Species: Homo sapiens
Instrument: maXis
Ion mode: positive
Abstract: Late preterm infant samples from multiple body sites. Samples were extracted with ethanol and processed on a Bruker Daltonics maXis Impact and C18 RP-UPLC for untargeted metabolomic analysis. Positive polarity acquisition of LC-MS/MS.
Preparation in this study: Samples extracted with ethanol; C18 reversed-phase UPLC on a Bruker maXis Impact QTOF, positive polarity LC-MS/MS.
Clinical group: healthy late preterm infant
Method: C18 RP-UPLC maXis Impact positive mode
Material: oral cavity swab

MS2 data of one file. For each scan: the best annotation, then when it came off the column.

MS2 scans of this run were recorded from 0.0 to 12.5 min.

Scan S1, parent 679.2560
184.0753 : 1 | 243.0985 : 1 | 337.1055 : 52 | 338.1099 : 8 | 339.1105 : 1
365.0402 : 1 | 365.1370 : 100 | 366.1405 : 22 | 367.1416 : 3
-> Best formula C27H43N4O14P as [M+H]+; not identified further. It comes off at 9.70 min.

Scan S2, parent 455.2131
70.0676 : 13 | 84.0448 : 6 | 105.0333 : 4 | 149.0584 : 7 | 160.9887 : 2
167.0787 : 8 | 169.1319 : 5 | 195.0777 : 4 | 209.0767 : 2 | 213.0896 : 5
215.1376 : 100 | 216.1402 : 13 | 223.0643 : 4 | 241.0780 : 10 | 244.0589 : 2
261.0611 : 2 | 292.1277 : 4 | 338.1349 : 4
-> Likely formula C20H30N4O8 ([M+H]+, ion C20H31N4O8+). Class: Polypeptides. Confidence 0.97. It comes off at 2.32 min.
Annotated peaks: m/z 84.0448 C4H6NO+; m/z 105.0333 C7H5O+; m/z 149.0584 C9H9O2+; m/z 213.0896 C14H13O2+; m/z 215.1376 C10H19N2O3+; m/z 241.0780 C5H13N4O7+; m/z 338.1349 C15H20N3O6+
Possible structures for C20H30N4O8 [M+H]+ (probability): CC(C)C(NC(=O)C1CCCN1C(=O)C(CCC(=O)O)NC(=O)C1CCC(=O)N1)C(=O)O (in silico) 0.22; other 0.78

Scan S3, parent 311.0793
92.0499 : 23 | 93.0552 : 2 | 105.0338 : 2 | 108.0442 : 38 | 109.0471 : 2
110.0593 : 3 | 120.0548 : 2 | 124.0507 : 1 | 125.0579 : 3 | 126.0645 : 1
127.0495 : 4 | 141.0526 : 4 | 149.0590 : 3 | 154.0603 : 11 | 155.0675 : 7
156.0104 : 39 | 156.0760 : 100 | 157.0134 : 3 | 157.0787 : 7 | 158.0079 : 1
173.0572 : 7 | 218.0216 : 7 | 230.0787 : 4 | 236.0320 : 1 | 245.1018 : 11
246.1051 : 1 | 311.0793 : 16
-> The ion is C12H15N4O4S+. Class: Benzene and substituted derivatives. Confidence 1.00. It comes off at 3.89 min.
Annotated peaks: m/z 92.0499 C6H6N+; m/z 108.0442 C6H6NO+; m/z 154.0603 C6H8N3O2+; m/z 156.0104 C6H6NO2S+; m/z 156.0760 C6H10N3O2+; m/z 218.0216 C6H8N3O4S+; m/z 245.1018 C12H13N4O2+; m/z 311.0793 C12H15N4O4S+ precursor

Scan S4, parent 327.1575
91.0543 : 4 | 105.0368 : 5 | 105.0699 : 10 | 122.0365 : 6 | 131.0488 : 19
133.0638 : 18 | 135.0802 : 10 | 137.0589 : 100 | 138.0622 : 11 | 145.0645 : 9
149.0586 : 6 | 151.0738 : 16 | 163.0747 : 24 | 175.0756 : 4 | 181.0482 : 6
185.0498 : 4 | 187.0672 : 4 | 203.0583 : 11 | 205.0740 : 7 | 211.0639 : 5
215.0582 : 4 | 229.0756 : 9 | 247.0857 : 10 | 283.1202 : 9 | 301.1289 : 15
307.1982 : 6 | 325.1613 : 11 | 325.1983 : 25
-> The ion is C20H23O4+. Confidence 1.00. It comes off at 3.43 min.
Annotated peaks: m/z 91.0543 C7H7+; m/z 105.0699 C8H9+; m/z 131.0488 C9H7O+; m/z 133.0638 C9H9O+; m/z 135.0802 C9H11O+; m/z 137.0589 C8H9O2+; m/z 145.0645 C10H9O+; m/z 149.0586 C9H9O2+; m/z 163.0747 C10H11O2+; m/z 175.0756 C11H11O2+; m/z 181.0482 C9H9O4+
Possible structures (probability): Secoisolariciresinol, COc1cc(CC(CO)C(CO)Cc2ccc(O)c(OC)c2)ccc1O as [M+H-2H2O]+ 0.26; CC=Cc1cc(OC)c2c(c1)C(C)C(c1ccc(O)c(OC)c1)O2 as [M+H]+ 0.04; other 0.70

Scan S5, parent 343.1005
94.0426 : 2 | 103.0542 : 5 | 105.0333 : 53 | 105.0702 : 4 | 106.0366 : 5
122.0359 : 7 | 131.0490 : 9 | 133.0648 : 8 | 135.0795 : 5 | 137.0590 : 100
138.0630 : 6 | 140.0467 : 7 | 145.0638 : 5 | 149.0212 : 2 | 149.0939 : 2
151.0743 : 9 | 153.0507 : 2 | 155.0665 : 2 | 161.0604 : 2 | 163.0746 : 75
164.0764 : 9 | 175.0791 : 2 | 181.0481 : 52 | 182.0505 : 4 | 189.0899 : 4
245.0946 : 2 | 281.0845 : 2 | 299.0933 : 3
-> The ion is C15H19O9+. Confidence 0.97. It comes off at 3.39 min.
Annotated peaks: m/z 103.0542 C8H7+; m/z 105.0333 C7H5O+; m/z 105.0702 C8H9+; m/z 131.0490 C9H7O+; m/z 133.0648 C9H9O+; m/z 135.0795 C9H11O+; m/z 137.0590 C8H9O2+; m/z 145.0638 C10H9O+; m/z 151.0743 C9H11O2+; m/z 163.0746 C10H11O2+; m/z 181.0481 C9H9O4+; m/z 189.0899 C12H13O2+
Possible structures for C15H20O10 [M+H-H2O]+ (probability): COc1cc(C(=O)OCC2OC(O)C(O)C(O)C2O)cc(OC)c1O 0.30; Benzoic acid + 1O, 2MeO, O-Hex, COc1cc(C(=O)OC2OC(CO)C(O)C(O)C2O)cc(OC)c1O 0.06; other 0.64

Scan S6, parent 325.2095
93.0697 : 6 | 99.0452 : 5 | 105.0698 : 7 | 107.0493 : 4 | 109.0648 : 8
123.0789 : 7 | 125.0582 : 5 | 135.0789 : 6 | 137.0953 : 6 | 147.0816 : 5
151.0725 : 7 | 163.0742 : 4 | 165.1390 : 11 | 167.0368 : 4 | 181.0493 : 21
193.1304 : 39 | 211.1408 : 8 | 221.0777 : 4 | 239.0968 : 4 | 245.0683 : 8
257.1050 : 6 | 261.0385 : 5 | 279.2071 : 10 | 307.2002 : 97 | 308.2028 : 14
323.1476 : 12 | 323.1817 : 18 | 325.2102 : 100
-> The ion is C17H29N2O4+. Confidence 1.00. It comes off at 3.60 min.
Annotated peaks: m/z 93.0697 C7H9+; m/z 105.0698 C8H9+; m/z 107.0493 C7H7O+; m/z 109.0648 C7H9O+; m/z 137.0953 C9H13O+; m/z 163.0742 C10H11O2+; m/z 165.1390 C10H17N2+; m/z 181.0493 C9H9O4+; m/z 279.2071 C16H27N2O2+; m/z 307.2002 C17H27N2O3+; m/z 325.2102 C17H29N2O4+ precursor

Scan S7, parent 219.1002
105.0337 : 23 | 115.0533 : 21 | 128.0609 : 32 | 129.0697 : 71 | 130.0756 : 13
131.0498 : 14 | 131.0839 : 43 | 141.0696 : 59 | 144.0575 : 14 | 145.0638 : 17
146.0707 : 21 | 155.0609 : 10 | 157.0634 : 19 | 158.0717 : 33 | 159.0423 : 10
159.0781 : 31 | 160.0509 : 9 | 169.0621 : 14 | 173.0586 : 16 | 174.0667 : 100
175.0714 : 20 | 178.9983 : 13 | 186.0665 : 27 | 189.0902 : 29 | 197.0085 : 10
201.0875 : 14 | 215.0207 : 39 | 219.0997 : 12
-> The ion is C13H15O3+. Confidence 1.00. It comes off at 3.16 min.
Annotated peaks: m/z 105.0337 C7H5O+; m/z 115.0533 C9H7+; m/z 128.0609 C10H8+•; m/z 129.0697 C10H9+; m/z 141.0696 C11H9+; m/z 144.0575 C10H8O+•; m/z 145.0638 C10H9O+; m/z 157.0634 C11H9O+; m/z 158.0717 C11H10O+•; m/z 173.0586 C11H9O2+; m/z 174.0667 C11H10O2+•; m/z 186.0665 C12H10O2+•; m/z 189.0902 C12H13O2+; m/z 219.0997 C13H15O3+ precursor
